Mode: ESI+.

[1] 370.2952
picco 335.2944: 3
picco 316.3459: 2
picco 281.0901: 2
picco 268.7731: 2
picco 227.1278: 35 = C12H19O4+
picco 209.1177: 3
picco 204.0337: 2
picco 165.0911: 55 = C10H13O2+
picco 147.0804: 3
picco 139.0755: 9 = C8H11O2+
picco 133.0861: 22
picco 123.1171: 2
picco 121.0651: 57 = C8H9O+
picco 109.1016: 2
picco 102.1282: 100
picco 101.0600: 2
picco 95.0860: 2
picco 95.0497: 2
picco 89.0603: 35
picco 88.1127: 57
picco 85.1019: 27 = C6H13+
picco 81.0704: 2
picco 74.0971: 24
picco 71.0863: 57 = C5H11+
picco 69.0708: 2
picco 60.0817: 13
picco 59.0499: 2
picco 57.0707: 23 = C4H9+
The ion is C21H40NO4+. Estimated probability 1.00. It comes off at 3.7 min. Collision energy 30.

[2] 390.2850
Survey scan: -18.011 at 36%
picco 169.0860: 2
picco 113.0598: 2
picco 111.0809: 1
picco 109.0652: 2
picco 102.1282: 100 = C6H16N+
picco 101.0603: 1
picco 99.0446: 3
picco 97.0653: 3
picco 95.0861: 1
picco 88.1127: 14 = C5H14N+
picco 85.1018: 8 = C6H13+
picco 74.0971: 45 = C4H12N+
picco 60.0816: 17 = C3H10N+
picco 57.0707: 2
Level 4: C20H40NO6+. It comes off at 3.8 min. Collision energy 30.

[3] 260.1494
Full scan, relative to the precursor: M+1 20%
picco 225.1125: 20 = C12H17O4+ loss of H2O + NH3
picco 207.1018: 18 = C12H15O3+ loss of 2 H2O + NH3
picco 204.1019: 52
picco 197.1175: 11 = C11H17O3+ loss of CH5NO2
picco 185.0809: 25 = C9H13O4+ loss of C3H9NO
picco 183.1016: 34 = C10H15O3+ loss of C2H7NO2
picco 179.1068: 25 = C11H15O2+ loss of CH7NO3
picco 169.0861: 38 = C9H13O3+ loss of C3H9NO2
picco 167.0703: 38 = C9H11O3+ loss of C3H11NO2
picco 165.0911: 39 = C10H13O2+ loss of C2H9NO3
picco 155.1066: 17 = C9H15O2+
picco 148.0394: 16
picco 137.0962: 39 = C9H13O+
picco 125.0599: 17 = C7H9O2+
picco 123.0807: 39 = C8H11O+
picco 121.1013: 11 = C9H13+
picco 115.0756: 17 = C6H11O2+
picco 113.0601: 20 = C6H9O2+
picco 111.0445: 11 = C6H7O2+
picco 109.1016: 31 = C8H13+
picco 109.0651: 27 = C7H9O+
picco 101.0601: 11 = C5H9O2+
picco 99.0446: 14 = C5H7O2+
picco 97.0653: 44 = C6H9O+
picco 95.0861: 32 = C7H11+
picco 74.0972: 100
picco 60.0816: 51
picco 57.0707: 17 = C4H9+
The ion is C12H22NO5+. Estimated probability 1.00. It comes off at 3.7 min. Collision energy 30.

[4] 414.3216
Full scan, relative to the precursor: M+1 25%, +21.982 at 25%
picco 291.2317: 4
picco 271.1539: 31 = C14H23O5+
picco 247.2056: 2
picco 209.1173: 10 = C12H17O3+
picco 183.1016: 6 = C10H15O3+
picco 177.1122: 7
picco 165.0911: 50 = C10H13O2+
picco 163.1119: 1
picco 147.0804: 5 = C10H11O+
picco 139.0754: 2
picco 133.0860: 32
picco 125.0596: 2
picco 123.0808: 2
picco 121.0650: 56 = C8H9O+
picco 109.1016: 2
picco 107.0707: 2
picco 102.1282: 100
picco 99.0446: 2
picco 97.0653: 1
picco 89.0603: 62
picco 88.1127: 48
picco 85.1018: 29 = C6H13+
picco 81.0705: 1
picco 74.0972: 23
picco 71.0863: 42 = C5H11+
picco 60.0816: 28
picco 59.0612: 2
picco 57.0707: 20 = C4H9+
The ion is C23H44NO5+. Estimated probability 1.00. It comes off at 3.7 min. Collision energy 30.

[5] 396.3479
picco 288.0004: 2
picco 201.2038: 2
picco 175.9173: 2
picco 149.0233: 3
picco 148.9304: 2
picco 123.0805: 2
picco 120.9959: 2
picco 112.9623: 2
picco 102.1282: 83 = C6H16N+
picco 101.0602: 3
picco 99.0446: 7 = C5H7O2+
picco 97.0653: 7 = C6H9O+
picco 95.0500: 2
picco 88.1127: 100 = C5H14N+
picco 85.1018: 7 = C6H13+
picco 85.0652: 2
picco 74.0972: 25 = C4H12N+
picco 72.0579: 2
picco 71.0863: 13 = C5H11+
picco 63.0139: 2
picco 60.0816: 15 = C3H10N+
picco 59.0499: 4
picco 57.0707: 3
The ion is C24H46NO3+. Estimated probability 0.98. It comes off at 3.9 min. Collision energy 30.

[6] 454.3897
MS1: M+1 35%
picco 184.0734: 2
picco 133.0861: 2
picco 104.1075: 6 = C5H14NO+
picco 102.1282: 100 = C6H16N+
picco 99.0445: 2
picco 89.0604: 7
picco 88.1127: 5 = C5H14N+
picco 85.1018: 10 = C6H13+
picco 74.0972: 5 = C4H12N+
picco 71.0863: 2
picco 69.9707: 2
picco 60.0816: 5 = C3H10N+
picco 57.0707: 2
Level 4: C27H52NO4+. It comes off at 3.9 min. Collision energy 30.

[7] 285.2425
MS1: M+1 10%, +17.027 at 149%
picco 243.1955: 100 = C14H27O3+ loss of C3H6
picco 207.1744: 12 = C14H23O+ loss of C3H10O2
picco 197.1902: 20 = C13H25O+ loss of C4H8O2
picco 189.1639: 47 = C14H21+ loss of C3H12O3
picco 179.1795: 20 = C13H23+
picco 147.1169: 10 = C11H15+
picco 135.1168: 16 = C10H15+
picco 133.1012: 17 = C10H13+
picco 125.0964: 10 = C8H13O+
picco 123.1171: 41 = C9H15+
picco 121.1015: 21 = C9H13+
picco 119.0858: 11 = C9H11+
picco 111.1172: 16 = C8H15+
picco 111.0808: 11 = C7H11O+
picco 109.1016: 57 = C8H13+
picco 107.0859: 12 = C8H11+
picco 99.0810: 25 = C6H11O+
picco 97.1017: 49 = C7H13+
picco 97.0653: 14 = C6H9O+
picco 95.0861: 62 = C7H11+
picco 85.0655: 32 = C5H9O+
picco 83.0862: 41 = C6H11+
picco 81.0705: 30 = C6H9+
picco 71.0863: 11 = C5H11+
picco 71.0499: 27 = C4H7O+
picco 69.0707: 26 = C5H9+
picco 67.0550: 11 = C5H7+
picco 57.0707: 14 = C4H9+
Likely formula C17H32O3 ([M+H]+, ion C17H33O3+). Estimated probability 0.82. It comes off at 3.8 min. Collision energy 30.

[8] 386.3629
picco 102.1282: 100
picco 88.1127: 34
picco 85.1018: 8 = C6H13+
picco 85.0290: 10 = C4H5O2+
picco 74.0972: 11
picco 71.0863: 1
picco 60.0816: 16
picco 57.0707: 2
The ion is C23H48NO3+. Estimated probability 0.96. It comes off at 3.8 min. Collision energy 30.

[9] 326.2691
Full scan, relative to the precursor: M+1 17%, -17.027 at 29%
picco 183.1017: 94 = C10H15O3+
picco 174.9921: 9
picco 165.0911: 35 = C10H13O2+
picco 139.0755: 5 = C8H11O2+
picco 130.1592: 5
picco 127.1484: 3
picco 121.0651: 89 = C8H9O+
picco 117.0912: 5 = C6H13O2+
picco 116.9951: 2
picco 102.1282: 8
picco 98.9847: 68
picco 95.0861: 2
picco 95.0497: 23 = C6H7O+
picco 93.0704: 3
picco 89.0603: 77
picco 88.1127: 19
picco 85.1018: 61 = C6H13+
picco 74.0971: 5
picco 71.0863: 100 = C5H11+
picco 69.0774: 10
picco 60.0816: 6
picco 59.0500: 15 = C3H7O+
picco 57.0707: 41 = C4H9+
The ion is C19H36NO3+. Estimated probability 1.00. It comes off at 4.0 min. Collision energy 30.

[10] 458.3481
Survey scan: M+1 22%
picco 398.3936: 1
picco 387.2406: 1
picco 373.7182: 1
picco 315.1799: 13 = C16H27O6+
picco 291.2323: 8
picco 247.2059: 10 = C17H27O+
picco 227.1276: 2
picco 209.1170: 11 = C12H17O3+
picco 177.1120: 5
picco 169.0861: 2
picco 165.0911: 27 = C10H13O2+
picco 147.0803: 3
picco 133.0860: 37
picco 121.0650: 29 = C8H9O+
picco 109.1014: 2
picco 102.1282: 100
picco 97.0654: 2
picco 95.0861: 2
picco 89.0603: 54
picco 88.1127: 37
picco 87.0447: 1
picco 85.1018: 26 = C6H13+
picco 74.0971: 21
picco 71.0863: 28 = C5H11+
picco 69.0961: 6
picco 69.0941: 4
picco 60.0817: 16
picco 57.0707: 8 = C4H9+
The ion is C25H48NO6+. Class: Benzene and substituted derivatives. Estimated probability 0.99. It comes off at 3.6 min. Collision energy 30.

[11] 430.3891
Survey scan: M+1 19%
picco 123.0807: 1
picco 102.1282: 100 = C6H16N+
picco 97.0653: 2
picco 88.1127: 17 = C5H14N+
picco 85.1018: 10 = C6H13+
picco 74.0972: 9 = C4H12N+
picco 69.0535: 2
picco 69.0515: 1
picco 60.0816: 11 = C3H10N+
picco 57.0707: 2
Ion formula probably C25H52NO4+. Estimated probability 0.73. It comes off at 3.7 min. Collision energy 30.

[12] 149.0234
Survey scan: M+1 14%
picco 149.0235: 100 = precursor
picco 121.0287: 9 = C7H5O2+ loss of CO
picco 107.0859: 1
picco 105.0340: 2 = C7H5O+ loss of CO2
picco 73.0655: 1
picco 65.0393: 1 = C5H5+ loss of C3O3
The ion is C8H5O3+. Estimated probability 0.99. It comes off at 3.9 min. Collision energy 30.

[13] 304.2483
picco 212.2373: 32 = C14H30N+ loss of C2H4O4
picco 203.1278: 24 = C10H19O4+
picco 199.1691: 5 = C12H23O2+
picco 185.1171: 4
picco 169.0861: 8
picco 167.1067: 3
picco 139.1120: 5 = C9H15O+
picco 127.0756: 7 = C7H11O2+
picco 123.0807: 6 = C8H11O+
picco 113.0600: 8 = C6H9O2+
picco 111.1172: 100 = C8H15+
picco 111.0806: 5 = C7H11O+
picco 109.0652: 6 = C7H9O+
picco 102.1282: 23
picco 101.0602: 5 = C5H9O2+
picco 99.0445: 7 = C5H7O2+
picco 97.0653: 6 = C6H9O+
picco 91.0547: 37 = C7H7+
picco 88.1127: 13
picco 81.0704: 3
picco 74.0972: 22
picco 71.0499: 5 = C4H7O+
picco 69.0706: 26 = C5H9+
picco 60.0816: 43
picco 59.0499: 3
picco 58.0660: 9
picco 57.0707: 3
picco 57.0343: 3
The ion is C16H34NO4+. Estimated probability 0.94. It comes off at 3.6 min. Collision energy 30.

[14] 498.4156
picco 463.9482: 1
picco 399.1537: 1
picco 334.0051: 1
picco 207.2284: 1
picco 121.9366: 1
picco 111.0805: 1
picco 104.1074: 2
picco 102.1283: 100 = C6H16N+
picco 101.0602: 1
picco 98.0473: 1
picco 97.0653: 1
picco 88.1127: 11 = C5H14N+
picco 85.1018: 10 = C6H13+
picco 74.0972: 7 = C4H12N+
picco 71.0499: 1
picco 60.0816: 6 = C3H10N+
picco 57.0708: 1
Precursor ion composition C29H56NO5+; no structure assigned. It comes off at 4.0 min. Collision energy 30.

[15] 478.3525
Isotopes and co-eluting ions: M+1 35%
picco 337.2736: 11 = C21H37O3+
picco 123.0807: 2
picco 113.0600: 2
picco 103.1315: 2
picco 102.1282: 100 = C6H16N+
picco 99.0446: 4 = C5H7O2+
picco 97.0653: 4 = C6H9O+
picco 95.0860: 3
picco 88.1127: 17 = C5H14N+
picco 85.1018: 12 = C6H13+
picco 81.0704: 2
picco 74.0972: 9 = C4H12N+
picco 71.0862: 1
picco 69.9998: 2
picco 69.0707: 2
picco 60.0816: 19 = C3H10N+
Level 4: C28H47NO5 | [M+H]+. It comes off at 3.6 min. Collision energy 30.

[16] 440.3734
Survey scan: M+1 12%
picco 257.2105: 1
picco 230.9570: 1
picco 126.9511: 1
picco 115.0758: 1
picco 102.1282: 45 = C6H16N+
picco 101.0602: 2
picco 99.0446: 1
picco 97.0653: 1
picco 88.1127: 100 = C5H14N+
picco 85.1019: 4 = C6H13+
picco 74.0973: 8 = C4H12N+
picco 71.0863: 5 = C5H11+
picco 60.0816: 10 = C3H10N+
The ion is best explained as C26H50NO4+. It comes off at 3.9 min. Collision energy 30.

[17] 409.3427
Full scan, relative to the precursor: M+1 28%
picco 409.3419: 4 = precursor
picco 346.3112: 3
picco 147.1128: 9 = C6H15N2O2+
picco 130.0864: 9 = C6H12NO2+
picco 129.1025: 3
picco 103.1315: 2
picco 102.1282: 6 = C6H16N+
picco 97.0653: 1
picco 88.1127: 2
picco 84.0814: 100 = C5H10N+
Likely formula C24H44N2O3 ([M+H]+, ion C24H45N2O3+). Class: Carboxylic acids and derivatives. Estimated probability 0.99. It comes off at 3.7 min. Collision energy 30.

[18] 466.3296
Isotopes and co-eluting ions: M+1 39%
picco 466.3297: 74 = precursor
picco 325.2745: 2
picco 240.0996: 23 = C8H19NO5P+
picco 185.0771: 2
picco 184.0735: 33 = C5H15NO4P+
picco 181.0261: 20 = C5H10O5P+
picco 149.0235: 1
picco 125.0001: 9 = C2H6O4P+
picco 113.0601: 2
picco 111.1173: 1
picco 104.1075: 100 = C5H14NO+
picco 102.1282: 14 = C6H16N+
picco 101.0602: 2
picco 99.0446: 3
picco 97.1018: 1
picco 97.0653: 4 = C6H9O+
picco 95.0861: 2
picco 88.1127: 10 = C5H14N+
picco 86.0971: 33 = C5H12N+
picco 85.1019: 2
picco 83.0862: 2
picco 74.0972: 6 = C4H12N+
picco 71.0862: 2
picco 69.0706: 2
picco 60.0816: 21 = C3H10N+
picco 57.0707: 2
picco 57.0343: 1
picco 55.0551: 2
Likely formula C23H48NO6P ([M+H]+, ion C23H49NO6P+). Class: Glycerophospholipids. Estimated probability 0.93. It comes off at 4.0 min. Collision energy 30.

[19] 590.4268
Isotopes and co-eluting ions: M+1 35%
picco 291.2321: 24 = C19H31O2+
picco 247.2056: 23 = C17H27O+
picco 209.1175: 5 = C12H17O3+
picco 177.1123: 9
picco 165.0911: 19 = C10H13O2+
picco 163.1119: 1
picco 149.0962: 2
picco 147.0805: 10 = C10H11O+
picco 135.0805: 1
picco 133.0861: 58
picco 131.0706: 2
picco 123.0806: 2
picco 121.0651: 19 = C8H9O+
picco 107.0708: 2
picco 102.1282: 34
picco 99.0444: 1
picco 97.0654: 4 = C6H9O+
picco 89.0603: 100
picco 88.1128: 9
picco 87.0447: 16 = C4H7O2+
picco 85.1018: 27 = C6H13+
picco 74.0972: 7
picco 73.0655: 2
picco 71.0863: 33 = C5H11+
picco 69.0985: 8
picco 60.0816: 6
picco 59.0500: 1
picco 57.0708: 17 = C4H9+
The ion is C31H60NO9+. Class: Phenol ethers. Estimated probability 1.00. It comes off at 3.6 min. Collision energy 30.

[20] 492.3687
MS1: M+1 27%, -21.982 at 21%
picco 123.0807: 2
picco 111.0807: 2
picco 102.1282: 79 = C6H16N+
picco 99.0445: 4 = C5H7O2+
picco 97.0654: 3
picco 88.1127: 100 = C5H14N+
picco 85.1018: 10 = C6H13+
picco 74.0972: 24 = C4H12N+
picco 71.0862: 3
picco 60.0816: 12 = C3H10N+
picco 57.0708: 2
Precursor ion composition C29H50NO5+; no structure assigned. It comes off at 4.0 min. Collision energy 30.

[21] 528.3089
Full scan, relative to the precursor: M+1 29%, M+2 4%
picco 387.2894: 100 = C25H39O3+
picco 356.2942: 8 = C24H38NO+
picco 159.1167: 9 = C12H15+
picco 147.1169: 7 = C11H15+
picco 145.1013: 12 = C11H13+
picco 135.1169: 9 = C10H15+
picco 133.1014: 16 = C10H13+
picco 131.0857: 16 = C10H11+
picco 121.1015: 14 = C9H13+
picco 119.0859: 19 = C9H11+
picco 117.0701: 8 = C9H9+
picco 109.1017: 12 = C8H13+
picco 107.0860: 20 = C8H11+
picco 105.0703: 17 = C8H9+
picco 102.1282: 40 = C6H16N+
picco 95.0860: 33 = C7H11+
picco 93.0704: 27 = C7H9+
picco 91.0548: 22 = C7H7+
picco 88.1127: 52 = C5H14N+
picco 83.0862: 10 = C6H11+
picco 81.0706: 37 = C6H9+
picco 79.0549: 21 = C6H7+
picco 69.0707: 12 = C5H9+
picco 67.0550: 34 = C5H7+
picco 62.0609: 35 = C2H8NO+
picco 60.0815: 7
picco 57.0343: 7 = C3H5O+
picco 55.0551: 11 = C4H7+
lysophosphatidylethanolamine; LPE 22:5; C27H46NO7P; [M+H]+. It comes off at 3.8 min. Collision energy 30.

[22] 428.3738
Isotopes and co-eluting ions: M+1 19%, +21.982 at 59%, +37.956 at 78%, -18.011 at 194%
picco 113.0601: 1
picco 109.1016: 1
picco 102.1282: 100
picco 88.1127: 27
picco 85.1019: 9 = C6H13+
picco 74.0972: 19
picco 60.0816: 14
picco 57.0707: 2
Ion formula probably C25H50NO4+. Estimated probability 0.90. It comes off at 3.9 min. Collision energy 30.

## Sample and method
Organism or sample type: Homo sapiens
Instrument: Thermo Q Exactive Orbitrap
Study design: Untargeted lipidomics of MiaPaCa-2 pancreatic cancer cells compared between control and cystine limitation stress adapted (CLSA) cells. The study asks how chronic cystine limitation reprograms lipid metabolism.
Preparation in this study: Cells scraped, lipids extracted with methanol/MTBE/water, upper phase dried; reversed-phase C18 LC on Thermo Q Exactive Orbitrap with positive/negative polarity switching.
This injection: extract: methanol/MTBE/water lipid extraction (upper MTBE phase); strain: MiaPaCa-2; material: pancreatic cancer cells; chromatography: Reversed phase; Cadenza CD-C18 HPLC column (3.0 μm) 2.0 mm i.d. x 150 mm length (Imtakt, CD025)
Data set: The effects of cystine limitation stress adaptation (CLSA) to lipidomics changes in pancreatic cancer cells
